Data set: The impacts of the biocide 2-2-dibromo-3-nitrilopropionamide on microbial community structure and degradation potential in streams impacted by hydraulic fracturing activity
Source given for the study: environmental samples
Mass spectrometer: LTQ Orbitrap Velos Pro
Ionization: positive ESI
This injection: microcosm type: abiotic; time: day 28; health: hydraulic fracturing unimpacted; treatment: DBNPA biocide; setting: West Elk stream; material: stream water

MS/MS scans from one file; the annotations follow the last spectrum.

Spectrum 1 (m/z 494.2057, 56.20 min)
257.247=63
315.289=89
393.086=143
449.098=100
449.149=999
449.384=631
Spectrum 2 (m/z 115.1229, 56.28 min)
72.081=299 [C4H10N+ loss of C2H5N]
73.084=72
85.076=52 [C4H9N2+ loss of C2H6]
86.084=828
87.092=337 [C4H11N2+ loss of C2H4]
98.096=999 [C6H12N+ loss of NH3]
Spectrum 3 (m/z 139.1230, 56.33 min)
53.069=48
62.892=45
93.103=49
96.081=66 [C6H10N+ loss of C2H5N]
97.076=494 [C5H9N2+ loss of C3H6]
98.096=692 [C6H12N+ loss of C2H3N]
111.092=999 [C6H11N2+ loss of C2H4]
122.097=274 [C8H12N+ loss of NH3]
124.100=270
139.123=634 [precursor]
Spectrum 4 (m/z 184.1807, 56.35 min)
96.081=69 [C6H10N+ loss of C4H12N2]
98.096=85 [C6H12N+ loss of C4H10N2]
113.107=999 [C6H13N2+ loss of C4H9N]
126.128=56 [C8H16N+ loss of C2H6N2]
139.123=364 [C8H15N2+ loss of C2H7N]
141.139=77 [C8H17N2+ loss of C2H5N]
167.154=127 [C10H19N2+ loss of NH3]
Spectrum 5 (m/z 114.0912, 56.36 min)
70.065=55 [C4H8N+ loss of C2H4O]
72.081=999 [C4H10N+ loss of C2H2O]
86.060=60 [C4H8NO+ loss of C2H4]
86.096=62 [C5H12N+ loss of CO]
96.081=547 [C6H10N+ loss of H2O]
97.065=55 [C6H9O+ loss of NH3]
97.084=439
Spectrum 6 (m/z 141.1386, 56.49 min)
70.065=92 [C4H8N+ loss of C4H9N]
96.081=334 [C6H10N+ loss of C2H7N]
97.076=242 [C5H9N2+ loss of C3H8]
98.096=323 [C6H12N+ loss of C2H5N]
100.112=88 [C6H14N+ loss of C2H3N]
111.092=149 [C6H11N2+ loss of C2H6]
112.099=999
113.107=43 [C6H13N2+ loss of C2H4]
124.112=821 [C8H14N+ loss of NH3]
141.139=347 [precursor]
Spectrum 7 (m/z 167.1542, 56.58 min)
112.112=6 [C7H14N+ loss of C3H5N]
122.096=19 [C8H12N+ loss of C2H7N]
124.112=15 [C8H14N+ loss of C2H5N]
125.107=6 [C7H13N2+ loss of C3H6]
126.128=62 [C8H16N+ loss of C2H3N]
138.115=8
139.123=129 [C8H15N2+ loss of C2H4]
152.131=7
167.154=999 [precursor]
Spectrum 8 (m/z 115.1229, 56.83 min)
72.081=295 [C4H10N+ loss of C2H5N]
73.084=105
85.076=63 [C4H9N2+ loss of C2H6]
86.084=817
87.092=314 [C4H11N2+ loss of C2H4]
98.096=999 [C6H12N+ loss of NH3]

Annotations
1 (494.2057): Not annotated.
2 (115.1229): Ion C6H15N2+, likely [M+H]+ of C6H14N2; structure open.
3 (139.1230): Composition C8H15N2+; not identified further.
4 (184.1807): Composition C10H22N3+; not identified further.
5 (114.0912): Ion C6H12NO+, likely [M+H]+ of C6H11NO; structure open.
6 (141.1386): Composition C8H17N2+; not identified further.
7 (167.1542): Composition C10H19N2+; not identified further.
8 (115.1229): Ion C6H15N2+, likely [M+H]+ of C6H14N2; structure open.
